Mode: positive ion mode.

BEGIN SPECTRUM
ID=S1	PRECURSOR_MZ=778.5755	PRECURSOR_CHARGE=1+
1. 778.570,19
2. 776.569,5
3. 776.458,2
4. 732.505,4
5. 722.485,4
6. 721.487,5
7. 642.592,2
8. 641.584,4
9. 638.563,9 C39H77NO3P+
10. 637.555,16
11. 635.529,2
12. 597.484,3
13. 575.510,4
14. 416.321,3
15. 415.324,7 C27H43O3+
16. 390.279,3
17. 389.309,3
18. 385.280,7
19. 364.260,4
20. 354.271,3
21. 265.252,2
22. 264.270,4 C18H34N+
23. 186.079,2
24. 184.075,100 C5H15NO4P+
25. 146.983,9
26. 125.004,2
27. 121.103,4
END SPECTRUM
The ion is C45H81NO7P+. Estimated probability 0.96. Retention time: 9.3 min.

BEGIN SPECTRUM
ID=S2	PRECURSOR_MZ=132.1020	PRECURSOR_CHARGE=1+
1. 132.103,56 precursor
2. 120.027,10
3. 115.965,19
4. 111.003,13
5. 109.015,17
6. 106.017,11
7. 101.000,7
8. 100.014,4
9. 98.005,14
10. 97.011,10
11. 91.965,4
12. 88.041,10 C3H6NO2+ (loss of C3H8)
13. 87.098,9
14. 86.867,5
15. 86.097,100 C5H12N+ (loss of CH2O2)
END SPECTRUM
Likely formula C6H13NO2 ([M+H]+, ion C6H14NO2+). Likely class: Carboxylic acids and derivatives. Estimated probability 0.95. Retention time: 9.3 min.
Chance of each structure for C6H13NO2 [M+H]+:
  Leucine, CC(C)CC(N)C(=O)O (0.25)
  Isoleucine, CCC(C)C(N)C(=O)O (0.07)
  not listed (0.68)

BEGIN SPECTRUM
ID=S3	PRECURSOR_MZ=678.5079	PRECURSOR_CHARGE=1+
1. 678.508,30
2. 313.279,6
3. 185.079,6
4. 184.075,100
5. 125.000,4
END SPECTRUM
phosphatidylcholine; PC 28:0; C36H72NO8P; [M+H]+. Retention time: 9.9 min.

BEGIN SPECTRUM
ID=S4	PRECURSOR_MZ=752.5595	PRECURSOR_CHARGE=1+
1. 752.563,44 precursor
2. 750.553,5
3. 749.622,5
4. 749.581,2
5. 696.457,2
6. 695.465,4
7. 694.527,3
8. 612.536,7
9. 611.542,14 C41H71O3+
10. 578.525,4
11. 577.515,8
12. 571.471,4
13. 549.503,4
14. 485.293,3
15. 484.282,9 C25H43NO6P+
16. 467.342,2
17. 393.293,5
18. 392.292,12 C20H43NO4P+
19. 390.308,4
20. 389.306,9 C25H41O3+
21. 385.274,2
22. 364.261,5 C18H39NO4P+
23. 362.277,11
24. 361.278,31 C23H37O3+
25. 307.314,3
26. 294.320,2
27. 269.228,2
28. 184.075,100
29. 146.983,10
30. 124.999,6 C2H6O4P+
31. 86.097,2
END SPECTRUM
The ion is C43H79NO7P+. Estimated probability 0.98. Retention time: 9.3 min.

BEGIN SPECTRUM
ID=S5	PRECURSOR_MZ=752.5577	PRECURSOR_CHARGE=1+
1. 752.558,55 precursor
2. 750.576,7
3. 750.504,11
4. 749.588,12
5. 749.509,6
6. 749.467,4
7. 748.578,11
8. 691.443,4
9. 614.562,8
10. 613.551,24
11. 612.524,4
12. 611.538,19
13. 578.513,5
14. 577.516,13
15. 571.464,4
16. 567.437,8 C30H64O7P+
17. 549.483,5
18. 484.289,5 C25H43NO6P+
19. 392.295,20
20. 389.304,4
21. 364.266,5
22. 362.277,13
23. 361.276,54 C23H37O3+
24. 358.310,4
25. 330.281,5 C22H36NO+
26. 307.300,5 C21H39O+
27. 294.318,5 C20H40N+
28. 186.079,5
29. 185.078,7
30. 184.075,100 C5H15NO4P+
31. 146.985,7 C4H4O4P+
32. 137.133,4 C10H17+
33. 135.117,5 C10H15+
34. 133.105,7
35. 125.000,11 C2H6O4P+
36. 81.071,4
END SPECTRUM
The ion is C43H79NO7P+. Estimated probability 0.99. Retention time: 9.9 min.

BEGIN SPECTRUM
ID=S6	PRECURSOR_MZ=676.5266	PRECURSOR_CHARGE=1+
1. 676.525,61 precursor
2. 663.436,5
3. 631.396,6
4. 614.993,4
5. 536.515,10
6. 535.500,31
7. 515.310,4
8. 436.280,12
9. 365.271,7
10. 364.268,27
11. 359.168,4
12. 350.754,5
13. 315.274,7
14. 314.279,25
15. 313.279,100
16. 313.174,6
17. 307.295,4
18. 285.241,12 C17H33O3+
19. 282.278,7 C18H36NO+
20. 279.271,12 C19H35O+
21. 275.257,6 C16H35O3+
22. 270.223,5 C19H28N+
23. 266.286,15 C18H36N+
24. 249.088,4
25. 224.241,5
26. 184.073,8 C5H15NO4P+
27. 159.120,4
28. 155.018,4
29. 137.138,4
30. 117.079,5
31. 111.118,5 C8H15+
32. 107.086,4 C8H11+
33. 95.085,5 C7H11+
34. 93.071,4 C7H9+
35. 87.042,13
36. 83.085,8 C6H11+
END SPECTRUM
The ion is C37H75NO7P+. Likely class: Glycerophospholipids. Estimated probability 0.91. Retention time: 9.7 min.

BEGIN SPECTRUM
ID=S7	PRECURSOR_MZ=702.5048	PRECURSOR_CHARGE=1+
1. 702.506,27 precursor
2. 699.967,3
3. 699.454,5
4. 699.388,2
5. 698.954,4
6. 392.292,4 C20H43NO4P+
7. 313.278,13
8. 185.076,5
9. 184.075,100
10. 125.002,6 C2H6O4P+
END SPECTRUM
Level 3: PC 30:2 | C38H72NO8P | [M+H]+. Retention time: 9.5 min.

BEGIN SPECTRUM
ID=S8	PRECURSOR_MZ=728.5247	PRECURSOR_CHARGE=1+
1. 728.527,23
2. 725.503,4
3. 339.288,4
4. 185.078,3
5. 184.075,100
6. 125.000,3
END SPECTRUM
PC 32:3, C40H74NO8P, [M+H]+; phosphatidylcholine by its class-specific fragments. Retention time: 9.9 min.

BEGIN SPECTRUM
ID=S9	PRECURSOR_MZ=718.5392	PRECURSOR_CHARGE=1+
1. 718.542,42 precursor
2. 716.546,3
3. 624.631,2
4. 579.518,10 C33H72O5P+
5. 578.524,41
6. 578.451,3
7. 577.719,2
8. 577.521,100 C37H69O4+
9. 379.191,3
10. 346.785,2
11. 313.240,2
12. 311.260,4
13. 308.291,2
14. 291.225,2
15. 282.283,4
16. 265.251,4
17. 185.080,6
18. 184.075,86
19. 183.928,3
20. 139.115,2
21. 137.134,4
22. 135.116,3
23. 124.999,5 C2H6O4P+
24. 86.097,4 C5H12N+
25. 81.071,2
END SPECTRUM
The ion is C39H77NO8P+. Likely class: Glycerophospholipids. Estimated probability 1.00. Retention time: 9.2 min.

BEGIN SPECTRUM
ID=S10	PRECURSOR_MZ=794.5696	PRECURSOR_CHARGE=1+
1. 794.572,24 precursor
2. 792.589,13
3. 791.621,5
4. 790.624,14
5. 790.575,3
6. 657.577,3
7. 655.559,4
8. 654.554,20
9. 653.548,48
10. 606.550,2
11. 605.553,5
12. 356.299,2
13. 341.310,4
14. 203.176,3
15. 186.078,7
16. 185.077,12
17. 184.074,100 C5H15NO4P+
18. 125.001,6 C2H6O4P+
19. 105.071,3
20. 81.069,2
END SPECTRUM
The ion is C45H81NO8P+. Estimated probability 0.99. Retention time: 9.4 min.

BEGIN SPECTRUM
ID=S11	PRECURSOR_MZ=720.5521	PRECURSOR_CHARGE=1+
1. 720.554,41 precursor
2. 718.547,7
3. 578.527,6 C33H73NO4P+
4. 577.520,15
5. 186.080,2
6. 185.079,5
7. 184.075,100
8. 125.000,3
END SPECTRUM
[M+H]+ of PC 31:0, C39H78NO8P (rule-based lipid annotation). Retention time: 9.5 min.

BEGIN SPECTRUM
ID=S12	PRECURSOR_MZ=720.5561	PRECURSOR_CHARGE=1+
1. 720.553,12 precursor
2. 718.577,13
3. 578.532,3
4. 577.518,7
5. 551.500,2
6. 385.282,3
7. 185.079,9
8. 184.075,100
9. 125.001,4 C2H6O4P+
END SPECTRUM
Lipid: PC 31:0 (C39H78NO8P, [M+H]+). Retention time: 10.0 min.

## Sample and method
Species: Mus musculus
Acquired on: Bruker impact HD (Q-TOF)
Preparation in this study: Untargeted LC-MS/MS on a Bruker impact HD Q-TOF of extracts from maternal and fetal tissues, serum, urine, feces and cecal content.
Sample metadata: material: fetal brain; time: embryonic day 17.5
Study: Maternal and fetal metabolites during MIA (mouse) Streptomycin/control E17.5
